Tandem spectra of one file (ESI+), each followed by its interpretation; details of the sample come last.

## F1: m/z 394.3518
- main peaks [10-100%]: 57.070 [C4H9+] 89.060 133.086 195.123 [C8H19O5+] 394.346
- other peaks [0-10%]: 56.960 59.894 91.929 144.152 234.920 264.297
Interpretation: Likely formula C21H44O5 ([M+NH4]+, ion C21H48NO5+). Likely class: Organooxygen compounds. Estimated probability 0.95. Observed at 435 s.
Candidates for C21H44O5 [M+NH4]+, with the chance of each: 2-[2-[2-(2-tridecoxyethoxy)ethoxy]ethoxy]ethanol, CCCCCCCCCCCCCOCCOCCOCCOCCO 0.13; 2-[2-[2-(2-tridecan-7-yloxyethoxy)ethoxy]ethoxy]ethanol, CCCCCCC(CCCCCC)OCCOCCOCCOCCO 0.06; CCCCCCCCCCCC(C)OCCOCCOCCOCCO (in silico) 0.04; other 0.77

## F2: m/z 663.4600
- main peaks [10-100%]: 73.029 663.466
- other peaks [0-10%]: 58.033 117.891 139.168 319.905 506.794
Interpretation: Not annotated. Observed at 436 s.

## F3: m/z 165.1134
- main peaks [10-100%]: 59.061 [C2H7N2+] 83.060 [C4H7N2+ loss of C4H6N2] 107.060 [C6H7N2+ loss of C2H6N2] 115.964 120.081 124.087 [C6H10N3+ loss of C2H3N] 125.082 [C5H9N4+ loss of C3H4] 133.975 142.967 148.087 [C8H10N3+ loss of NH3] 165.114 [precursor]
- other peaks [0-10%]: 84.044 100.024 113.964 116.972 123.092 [C7H11N2+ loss of CH2N2] 125.071 147.091 149.071
Interpretation: The ion is C8H13N4+. Estimated probability 1.00. Observed at 457 s.

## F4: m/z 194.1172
- main peaks [10-100%]: 58.066 [C3H8N+] 135.044 [C8H7O2+ loss of C3H9N] 194.117 [precursor]
- other peaks [0-10%]: 68.943 89.059 102.948 107.049 [C7H7O+ loss of C4H9NO] 111.968 112.966 125.964 130.977 143.974 149.060 [C9H9O2+ loss of C2H7N] 155.974 178.990
Interpretation: The ion is C11H16NO2+. Estimated probability 0.97. Observed at 476 s.

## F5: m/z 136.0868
- main peaks [10-100%]: 91.000 91.054 109.076 [C6H9N2+ loss of HCN] 126.972 136.087 [precursor]
- other peaks [0-10%]: 55.921 67.935 71.029 90.952 95.060 [C5H7N2+ loss of C2H3N] 96.068 100.006 119.061 [C7H7N2+ loss of NH3]
Interpretation: The ion is C7H10N3+. Estimated probability 1.00. Observed at 491 s.

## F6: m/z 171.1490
- main peaks [10-100%]: 72.045 [C3H6NO+ loss of C6H13N] 83.086 [C6H11+ loss of C3H8N2O] 89.071 [C3H9N2O+ loss of C6H10] 171.149 [precursor]
- other peaks [0-10%]: 55.055 [C4H7+] 130.062
Interpretation: Likely formula C9H18N2O ([M+H]+, ion C9H19N2O+). Estimated probability 0.90. Observed at 512 s.
Candidates for C9H18N2O [M+H]+, with the chance of each: 3-Cyclohexyl-1,1-dimethylurea, CN(C)C(=O)NC1CCCCC1 0.28; other 0.72

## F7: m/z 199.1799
- main peaks [10-100%]: 74.097 [C4H12N+] 100.076 [C5H10NO+ loss of C6H13N] 117.959 128.951 135.970 146.961 158.154 [C9H20NO+ loss of C2H3N] 199.180 [precursor]
- other peaks [0-10%]: 55.986 81.004 88.968 115.964 121.101 [C9H13+ loss of C2H10N2O]
Interpretation: Likely formula C11H22N2O ([M+H]+, ion C11H23N2O+). Likely class: Organic carbonic acids and derivatives. Estimated probability 0.97. Observed at 516 s.
Candidates for C11H22N2O [M+H]+, with the chance of each: 3-cyclohexyl-1,1-diethylurea, CCN(CC)C(=O)NC1CCCCC1 0.35; other 0.65

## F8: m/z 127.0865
- main peaks [10-100%]: 58.066 [C3H8N+ loss of C3H3NO] 59.061 [C2H7N2+ loss of C4H4O] 68.050 [C4H6N+ loss of C2H5NO] 69.034 [C4H5O+ loss of C2H6N2] 82.065 [C5H8N+ loss of CH3NO] 85.040 [C3H5N2O+ loss of C3H6] 85.076 [C4H9N2+ loss of C2H2O] 86.060 [C4H8NO+ loss of C2H3N] 99.092 [C5H11N2+ loss of CO] 109.076 [C6H9N2+ loss of H2O] 127.087 [precursor]
- other peaks [0-10%]: 60.045 [C2H6NO+ loss of C4H5N] 67.935 77.034 83.086 84.044 [C4H6NO+ loss of C2H5N] 84.056 93.016 110.060 [C6H8NO+ loss of NH3]
Interpretation: The ion is C6H11N2O+. Estimated probability 1.00. Observed at 521 s.

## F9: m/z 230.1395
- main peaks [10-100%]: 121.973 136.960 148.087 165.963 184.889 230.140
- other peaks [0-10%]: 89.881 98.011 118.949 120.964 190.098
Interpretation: No annotation. Observed at 526 s.

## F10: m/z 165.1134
- main peaks [10-100%]: 59.061 [C2H7N2+] 83.060 [C4H7N2+ loss of C4H6N2] 107.060 [C6H7N2+ loss of C2H6N2] 123.091 [C7H11N2+ loss of CH2N2] 124.087 [C6H10N3+ loss of C2H3N] 125.082 [C5H9N4+ loss of C3H4] 142.967 148.087 [C8H10N3+ loss of NH3] 165.114 [precursor]
- other peaks [0-10%]: 115.964 116.972 120.081 125.071 147.092 149.071 149.082 [C7H9N4+ loss of CH4]
Interpretation: The ion is C8H13N4+. Estimated probability 1.00. Observed at 526 s.

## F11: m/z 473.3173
- main peaks [10-100%]: 249.067 [C13H14O3P+] 305.129 361.193 [C21H30O3P+] 362.197 417.256 [C25H38O3P+ loss of C4H8]
- other peaks [0-10%]: 473.317 [precursor]
Interpretation: Likely formula C29H45O3P ([M+H]+, ion C29H46O3P+). Estimated probability 0.93. Observed at 530 s.
Candidates for C29H45O3P [M+H]+, with the chance of each: CC(C)(C)c1ccc(OP(C)(=O)Oc2ccc(C(C)(C)C)cc2C(C)(C)C)c(C(C)(C)C)c1 0.25; bis(2,4-ditert-butylphenyl) methyl phosphite, COP(Oc1ccc(C(C)(C)C)cc1C(C)(C)C)Oc1ccc(C(C)(C)C)cc1C(C)(C)C 0.14; Cc1cc(C(C)(C)C)c(OP(O)Oc2ccc(C(C)(C)C)cc2C(C)(C)C)c(C(C)(C)C)c1 0.11; other 0.50

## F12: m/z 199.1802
- main peaks [10-100%]: 74.097 [C4H12N+] 90.977 100.076 [C5H10NO+ loss of C6H13N] 158.154 [C9H20NO+ loss of C2H3N] 199.180 [precursor]
- other peaks [0-10%]: 59.061 84.028 91.930 117.102 [C5H13N2O+ loss of C6H10] 117.960 146.962
Interpretation: Likely formula C11H22N2O ([M+H]+, ion C11H23N2O+). Estimated probability 0.96. Observed at 547 s.
Candidates for C11H22N2O [M+H]+, with the chance of each: 3-cyclohexyl-1,1-diethylurea, CCN(CC)C(=O)NC1CCCCC1 0.35; other 0.65

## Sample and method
Organism: Homo sapiens
Mass spectrometer: Q Exactive
Preparation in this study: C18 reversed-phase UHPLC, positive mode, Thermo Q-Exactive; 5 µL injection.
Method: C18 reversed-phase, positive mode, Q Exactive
Time: 19:00
Title: SEED - - part 1 Jan 2018
Tags: SEED, Human
